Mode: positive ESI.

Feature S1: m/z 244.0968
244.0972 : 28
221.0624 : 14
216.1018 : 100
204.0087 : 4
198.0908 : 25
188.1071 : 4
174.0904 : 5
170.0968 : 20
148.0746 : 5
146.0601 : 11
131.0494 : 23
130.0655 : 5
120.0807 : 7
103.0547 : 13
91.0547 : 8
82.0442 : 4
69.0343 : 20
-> Ion formula C14H14NO3+; adduct and structure open. (p = 1.00). RT 7.7 min.
Peak assignments: 244.0972 precursor; 216.1018 C13H14NO2+; 198.0908 C13H12NO+; 188.1071 C12H14NO+; 170.0968 C12H12N+; 146.0601 C9H8NO+; 131.0494 C9H7O+; 130.0655 C9H8N+; 120.0807 C8H10N+; 103.0547 C8H7+; 91.0547 C7H7+; 69.0343 C4H5O+

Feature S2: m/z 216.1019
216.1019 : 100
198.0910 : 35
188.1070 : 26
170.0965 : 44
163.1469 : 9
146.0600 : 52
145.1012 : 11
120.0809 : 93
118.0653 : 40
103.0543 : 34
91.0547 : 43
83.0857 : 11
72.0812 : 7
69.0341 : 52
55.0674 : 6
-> Ion formula C13H14NO2+; adduct and structure open. (p = 1.00) Possibly an in-source product of S1. RT 7.7 min.
Peak assignments: 216.1019 precursor; 198.0910 C13H12NO+; 188.1070 C12H14NO+; 170.0965 C12H12N+; 146.0600 C9H8NO+; 145.1012 C11H13+; 120.0809 C8H10N+; 118.0653 C8H8N+; 103.0543 C8H7+; 91.0547 C7H7+; 69.0341 C4H5O+

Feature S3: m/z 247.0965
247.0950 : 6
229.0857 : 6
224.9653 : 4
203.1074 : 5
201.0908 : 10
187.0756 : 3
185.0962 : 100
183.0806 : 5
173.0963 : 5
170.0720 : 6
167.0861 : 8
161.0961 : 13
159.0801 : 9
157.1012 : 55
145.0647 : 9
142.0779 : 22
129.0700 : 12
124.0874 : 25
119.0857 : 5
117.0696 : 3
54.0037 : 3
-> Ion formula C14H15O4+; adduct and structure open. (p = 1.00). RT 7.8 min.
Peak assignments: 247.0950 precursor; 229.0857 C14H13O3+; 203.1074 C13H15O2+; 201.0908 C13H13O2+; 185.0962 C13H13O+; 183.0806 C13H11O+; 173.0963 C12H13O+; 167.0861 C13H11+; 161.0961 C11H13O+; 159.0801 C11H11O+; 157.1012 C12H13+; 145.0647 C10H9O+; 142.0779 C11H10+•; 129.0700 C10H9+; 119.0857 C9H11+

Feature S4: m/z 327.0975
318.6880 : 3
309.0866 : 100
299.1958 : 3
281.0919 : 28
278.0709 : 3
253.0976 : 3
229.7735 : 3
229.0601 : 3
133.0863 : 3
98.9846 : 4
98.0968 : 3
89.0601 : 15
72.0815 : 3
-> Ion C17H15N2O5+, likely [M+H]+ of C17H14N2O5; structure open. (p = 0.73). RT 7.8 min.
Peak assignments: 309.0866 C17H13N2O4+; 281.0919 C16H13N2O3+

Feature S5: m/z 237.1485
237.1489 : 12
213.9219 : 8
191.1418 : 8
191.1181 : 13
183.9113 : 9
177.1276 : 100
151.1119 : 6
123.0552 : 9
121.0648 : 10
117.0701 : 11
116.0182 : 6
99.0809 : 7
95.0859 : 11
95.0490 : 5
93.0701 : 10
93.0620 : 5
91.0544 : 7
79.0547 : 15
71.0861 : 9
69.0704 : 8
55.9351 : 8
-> Ion formula C14H21O3+; adduct and structure open. (p = 1.00). RT 7.9 min.
Peak assignments: 237.1489 precursor; 177.1276 C12H17O+; 151.1119 C10H15O+; 121.0648 C8H9O+; 117.0701 C9H9+; 99.0809 C6H11O+; 95.0859 C7H11+; 95.0490 C6H7O+; 93.0701 C7H9+; 91.0544 C7H7+; 79.0547 C6H7+; 71.0861 C5H11+; 69.0704 C5H9+

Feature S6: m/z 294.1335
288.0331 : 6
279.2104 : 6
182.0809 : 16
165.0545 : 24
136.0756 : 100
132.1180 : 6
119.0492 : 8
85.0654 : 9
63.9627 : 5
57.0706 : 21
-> Ion C15H20NO5+, likely [M+H]+ of C15H19NO5; structure open. Class: Carboxylic acids and derivatives. (p = 0.98). RT 7.9 min.
Peak assignments: 182.0809 C9H12NO3+; 165.0545 C9H9O3+; 136.0756 C8H10NO+; 119.0492 C8H7O+; 85.0654 C5H9O+; 57.0706 C4H9+

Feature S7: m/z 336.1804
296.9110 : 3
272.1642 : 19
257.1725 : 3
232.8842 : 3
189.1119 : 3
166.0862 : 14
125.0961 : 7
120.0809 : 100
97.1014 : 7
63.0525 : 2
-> Ion formula C18H26NO5+; adduct and structure open. Class: Carboxylic acids and derivatives. (p = 1.00). RT 7.9 min.
Peak assignments: 272.1642 C17H22NO2+; 166.0862 C9H12NO2+; 125.0961 C8H13O+; 120.0809 C8H10N+; 97.1014 C7H13+

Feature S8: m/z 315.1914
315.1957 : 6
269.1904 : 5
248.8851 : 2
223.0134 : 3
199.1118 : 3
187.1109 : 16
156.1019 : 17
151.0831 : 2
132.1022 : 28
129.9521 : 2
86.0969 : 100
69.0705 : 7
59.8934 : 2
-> Ion C15H27N2O5+, likely [M+H]+ of C15H26N2O5; structure open. Class: Carboxylic acids and derivatives. (p = 0.97). RT 7.9 min.
Peak assignments: 156.1019 C8H14NO2+; 132.1022 C6H14NO2+; 86.0969 C5H12N+; 69.0705 C5H9+

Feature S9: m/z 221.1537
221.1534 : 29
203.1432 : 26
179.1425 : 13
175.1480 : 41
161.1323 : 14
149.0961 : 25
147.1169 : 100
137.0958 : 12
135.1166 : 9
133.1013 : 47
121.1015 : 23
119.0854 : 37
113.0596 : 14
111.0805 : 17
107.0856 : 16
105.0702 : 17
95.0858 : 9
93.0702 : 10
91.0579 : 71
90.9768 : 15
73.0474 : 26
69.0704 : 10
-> Ion formula C14H21O2+; adduct and structure open. (p = 1.00). RT 7.9 min.
Peak assignments: 221.1534 precursor; 203.1432 C14H19O+; 179.1425 C12H19O+; 175.1480 C13H19+; 161.1323 C12H17+; 149.0961 C10H13O+; 147.1169 C11H15+; 137.0958 C9H13O+; 135.1166 C10H15+; 133.1013 C10H13+; 121.1015 C9H13+; 119.0854 C9H11+; 113.0596 C6H9O2+; 111.0805 C7H11O+; 107.0856 C8H11+; 105.0702 C8H9+; 95.0858 C7H11+; 93.0702 C7H9+; 69.0704 C5H9+

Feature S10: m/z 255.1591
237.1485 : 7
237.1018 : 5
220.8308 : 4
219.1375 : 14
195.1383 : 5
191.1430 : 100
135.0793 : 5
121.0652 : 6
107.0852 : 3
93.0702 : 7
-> Ion C14H23O4+, likely [M+H]+ of C14H22O4; structure open. (p = 0.94). RT 7.9 min.
Peak assignments: 237.1485 C14H21O3+; 219.1375 C14H19O2+; 195.1383 C12H19O2+; 191.1430 C13H19O+; 121.0652 C8H9O+; 93.0702 C7H9+

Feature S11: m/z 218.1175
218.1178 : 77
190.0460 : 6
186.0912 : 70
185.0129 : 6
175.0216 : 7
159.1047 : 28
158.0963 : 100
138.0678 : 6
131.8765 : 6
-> Ion formula C13H16NO2+; adduct and structure open. (p = 1.00). RT 8.0 min.
Peak assignments: 218.1178 precursor; 186.0912 C12H12NO+; 159.1047 C11H13N+•; 158.0963 C11H12N+

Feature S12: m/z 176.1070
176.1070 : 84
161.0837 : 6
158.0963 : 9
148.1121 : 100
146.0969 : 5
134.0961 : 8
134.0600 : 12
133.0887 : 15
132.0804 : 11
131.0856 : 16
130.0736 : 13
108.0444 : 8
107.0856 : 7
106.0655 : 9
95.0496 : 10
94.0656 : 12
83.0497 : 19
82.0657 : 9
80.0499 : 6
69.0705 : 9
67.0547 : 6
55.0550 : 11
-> Ion formula C11H14NO+; adduct and structure open. (p = 0.99). RT 8.0 min.
Peak assignments: 176.1070 precursor; 158.0963 C11H12N+; 148.1121 C10H14N+; 146.0969 C10H12N+; 134.0961 C9H12N+; 134.0600 C8H8NO+; 132.0804 C9H10N+; 131.0856 C10H11+; 108.0444 C6H6NO+; 107.0856 C8H11+; 106.0655 C7H8N+; 95.0496 C6H7O+; 94.0656 C6H8N+; 83.0497 C5H7O+; 82.0657 C5H8N+; 80.0499 C5H6N+; 69.0705 C5H9+; 67.0547 C5H7+; 55.0550 C4H7+

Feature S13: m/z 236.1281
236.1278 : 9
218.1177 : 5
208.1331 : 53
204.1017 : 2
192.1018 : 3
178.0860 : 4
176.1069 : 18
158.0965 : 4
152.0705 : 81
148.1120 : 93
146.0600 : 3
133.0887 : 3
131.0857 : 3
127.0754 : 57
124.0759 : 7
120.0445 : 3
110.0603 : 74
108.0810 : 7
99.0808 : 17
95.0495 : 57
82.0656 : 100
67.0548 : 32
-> Ion C13H18NO3+, likely [M+H]+ of C13H17NO3; structure open. (p = 0.86). RT 8.0 min.
Peak assignments: 236.1278 precursor; 218.1177 C13H16NO2+; 208.1331 C12H18NO2+; 176.1069 C11H14NO+; 152.0705 C8H10NO2+; 148.1120 C10H14N+; 127.0754 C7H11O2+; 124.0759 C7H10NO+; 110.0603 C6H8NO+; 108.0810 C7H10N+; 99.0808 C6H11O+; 95.0495 C6H7O+; 82.0656 C5H8N+; 67.0548 C5H7+

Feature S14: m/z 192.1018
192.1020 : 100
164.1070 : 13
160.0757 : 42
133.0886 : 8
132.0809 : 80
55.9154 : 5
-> Ion formula C11H14NO2+; adduct and structure open. (p = 1.00). RT 8.0 min.
Peak assignments: 192.1020 precursor; 164.1070 C10H14NO+; 160.0757 C10H10NO+; 132.0809 C9H10N+

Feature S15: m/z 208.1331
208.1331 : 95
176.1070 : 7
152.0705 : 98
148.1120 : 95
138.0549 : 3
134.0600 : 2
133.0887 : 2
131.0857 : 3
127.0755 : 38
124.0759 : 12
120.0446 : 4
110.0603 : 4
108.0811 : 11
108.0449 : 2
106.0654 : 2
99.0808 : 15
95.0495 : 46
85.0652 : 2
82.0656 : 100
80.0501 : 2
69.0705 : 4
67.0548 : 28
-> Ion formula C12H18NO2+; adduct and structure open. (p = 0.99). RT 8.0 min.
Peak assignments: 208.1331 precursor; 176.1070 C11H14NO+; 152.0705 C8H10NO2+; 148.1120 C10H14N+; 127.0755 C7H11O2+; 124.0759 C7H10NO+; 120.0446 C7H6NO+; 110.0603 C6H8NO+; 108.0811 C7H10N+; 99.0808 C6H11O+; 95.0495 C6H7O+; 82.0656 C5H8N+; 67.0548 C5H7+

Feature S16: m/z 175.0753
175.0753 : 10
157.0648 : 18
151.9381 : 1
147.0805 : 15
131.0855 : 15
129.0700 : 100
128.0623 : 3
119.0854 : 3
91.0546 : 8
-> Ion formula C11H11O2+; adduct and structure open. (p = 1.00). RT 8.1 min.
Peak assignments: 175.0753 precursor; 157.0648 C11H9O+; 147.0805 C10H11O+; 131.0855 C10H11+; 129.0700 C10H9+; 91.0546 C7H7+

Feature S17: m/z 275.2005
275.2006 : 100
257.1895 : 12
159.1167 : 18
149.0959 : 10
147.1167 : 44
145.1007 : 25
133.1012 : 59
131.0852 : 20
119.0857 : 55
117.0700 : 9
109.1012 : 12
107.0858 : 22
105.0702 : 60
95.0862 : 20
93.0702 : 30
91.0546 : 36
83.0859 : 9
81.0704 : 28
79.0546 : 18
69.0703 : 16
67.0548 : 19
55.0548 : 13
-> Ion formula C18H27O2+; adduct and structure open. Class: Fatty Acyls. (p = 1.00). RT 8.1 min.
Peak assignments: 275.2006 precursor; 257.1895 C18H25O+; 159.1167 C12H15+; 149.0959 C10H13O+; 147.1167 C11H15+; 145.1007 C11H13+; 133.1012 C10H13+; 131.0852 C10H11+; 119.0857 C9H11+; 117.0700 C9H9+; 109.1012 C8H13+; 107.0858 C8H11+; 105.0702 C8H9+; 95.0862 C7H11+; 93.0702 C7H9+; 91.0546 C7H7+; 83.0859 C6H11+; 81.0704 C6H9+; 79.0546 C6H7+; 69.0703 C5H9+; 67.0548 C5H7+; 55.0548 C4H7+

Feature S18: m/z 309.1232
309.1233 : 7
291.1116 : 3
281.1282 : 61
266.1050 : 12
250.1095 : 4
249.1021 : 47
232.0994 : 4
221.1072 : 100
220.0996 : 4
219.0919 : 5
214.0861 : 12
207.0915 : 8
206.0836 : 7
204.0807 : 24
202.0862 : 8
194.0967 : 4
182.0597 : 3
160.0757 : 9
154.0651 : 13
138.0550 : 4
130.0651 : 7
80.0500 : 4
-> Ion C18H17N2O3+, likely [M+H]+ of C18H16N2O3; structure open. (p = 0.75). RT 8.1 min.
Peak assignments: 309.1233 precursor; 281.1282 C17H17N2O2+; 266.1050 C16H14N2O2+•; 249.1021 C16H13N2O+; 221.1072 C15H13N2+; 219.0919 C15H11N2+; 214.0861 C13H12NO2+; 207.0915 C14H11N2+; 204.0807 C15H10N+; 202.0862 C12H12NO2+; 194.0967 C14H12N+; 160.0757 C10H10NO+; 154.0651 C11H8N+; 138.0550 C7H8NO2+; 130.0651 C9H8N+

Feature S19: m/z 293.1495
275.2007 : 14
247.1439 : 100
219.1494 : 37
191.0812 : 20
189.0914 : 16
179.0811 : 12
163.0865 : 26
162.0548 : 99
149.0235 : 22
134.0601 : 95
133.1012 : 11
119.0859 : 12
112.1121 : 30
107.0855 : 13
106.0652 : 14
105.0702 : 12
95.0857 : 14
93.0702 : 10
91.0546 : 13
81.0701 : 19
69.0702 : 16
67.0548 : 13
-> Ion C15H21N2O4+, likely [M+H]+ of C15H20N2O4; structure open. Class: Carboxylic acids and derivatives. (p = 0.88). RT 8.2 min.
Peak assignments: 247.1439 C14H19N2O2+; 219.1494 C13H19N2O+; 191.0812 C10H11N2O2+; 189.0914 C12H13O2+; 179.0811 C9H11N2O2+; 163.0865 C9H11N2O+; 162.0548 C9H8NO2+; 149.0235 C8H5O3+; 134.0601 C8H8NO+; 133.1012 C10H13+; 119.0859 C9H11+; 112.1121 C7H14N+; 107.0855 C8H11+; 106.0652 C7H8N+; 105.0702 C8H9+; 95.0857 C7H11+; 93.0702 C7H9+; 91.0546 C7H7+; 81.0701 C6H9+; 69.0702 C5H9+; 67.0548 C5H7+

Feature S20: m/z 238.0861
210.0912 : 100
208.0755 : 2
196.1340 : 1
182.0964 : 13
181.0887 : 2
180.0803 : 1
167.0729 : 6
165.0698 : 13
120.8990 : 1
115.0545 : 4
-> Ion formula C15H12NO2+; adduct and structure open. (p = 1.00). RT 8.3 min.
Peak assignments: 210.0912 C14H12NO+; 182.0964 C13H12N+; 165.0698 C13H9+; 115.0545 C9H7+

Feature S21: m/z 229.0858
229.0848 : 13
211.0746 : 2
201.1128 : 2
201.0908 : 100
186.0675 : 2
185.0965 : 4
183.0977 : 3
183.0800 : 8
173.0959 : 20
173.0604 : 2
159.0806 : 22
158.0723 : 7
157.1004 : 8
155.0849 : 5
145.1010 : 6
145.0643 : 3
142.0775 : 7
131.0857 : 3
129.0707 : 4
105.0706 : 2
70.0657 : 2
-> Ion formula C14H13O3+; adduct and structure open. (p = 1.00). RT 8.3 min.
Peak assignments: 229.0848 precursor; 201.0908 C13H13O2+; 185.0965 C13H13O+; 183.0800 C13H11O+; 173.0959 C12H13O+; 159.0806 C11H11O+; 157.1004 C12H13+; 155.0849 C12H11+; 145.1010 C11H13+

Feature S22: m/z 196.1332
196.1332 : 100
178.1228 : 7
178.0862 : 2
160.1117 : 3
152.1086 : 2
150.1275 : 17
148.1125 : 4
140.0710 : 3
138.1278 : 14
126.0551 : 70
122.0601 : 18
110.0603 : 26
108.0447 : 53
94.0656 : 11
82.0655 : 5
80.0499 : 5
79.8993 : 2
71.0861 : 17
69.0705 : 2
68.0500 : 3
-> Ion formula C11H18NO2+; adduct and structure open. (p = 1.00). RT 8.3 min.
Peak assignments: 196.1332 precursor; 178.1228 C11H16NO+; 150.1275 C10H16N+; 148.1125 C10H14N+; 140.0710 C7H10NO2+; 138.1278 C9H16N+; 126.0551 C6H8NO2+; 122.0601 C7H8NO+; 110.0603 C6H8NO+; 108.0447 C6H6NO+; 94.0656 C6H8N+; 82.0655 C5H8N+; 80.0499 C5H6N+; 71.0861 C5H11+; 68.0500 C4H6N+

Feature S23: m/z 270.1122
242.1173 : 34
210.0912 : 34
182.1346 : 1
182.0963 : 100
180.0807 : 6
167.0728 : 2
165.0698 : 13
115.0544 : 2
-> Ion C16H16NO3+, likely [M+H]+ of C16H15NO3; structure open. (p = 0.98). RT 8.3 min.
Peak assignments: 242.1173 C15H16NO2+; 210.0912 C14H12NO+; 182.0963 C13H12N+; 180.0807 C13H10N+; 165.0698 C13H9+

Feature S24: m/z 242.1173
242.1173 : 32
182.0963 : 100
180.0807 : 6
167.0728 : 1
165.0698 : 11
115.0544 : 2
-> Ion formula C15H16NO2+; adduct and structure open. (p = 1.00). RT 8.3 min.
Peak assignments: 242.1173 precursor; 182.0963 C13H12N+; 180.0807 C13H10N+; 165.0698 C13H9+

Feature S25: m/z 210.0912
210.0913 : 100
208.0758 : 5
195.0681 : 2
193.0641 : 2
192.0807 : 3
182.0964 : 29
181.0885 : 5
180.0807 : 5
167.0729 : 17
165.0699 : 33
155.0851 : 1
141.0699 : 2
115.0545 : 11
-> Ion formula C14H12NO+; adduct and structure open. (p = 1.00) Co-elutes with S20, which gives this ion as a fragment: possibly formed in the source. RT 8.3 min.
Peak assignments: 210.0913 precursor; 193.0641 C14H9O+; 192.0807 C14H10N+; 182.0964 C13H12N+; 181.0885 C13H11N+•; 180.0807 C13H10N+; 167.0729 C12H9N+•; 165.0699 C13H9+; 141.0699 C11H9+; 115.0545 C9H7+

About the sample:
Organism or sample type: Botrytis cinerea
Acquired on: Q Exactive HF
Treatment: monoculture
Method: native metabolomics, Q Exactive HF
Project: 20220712- Native metabolomics
Repository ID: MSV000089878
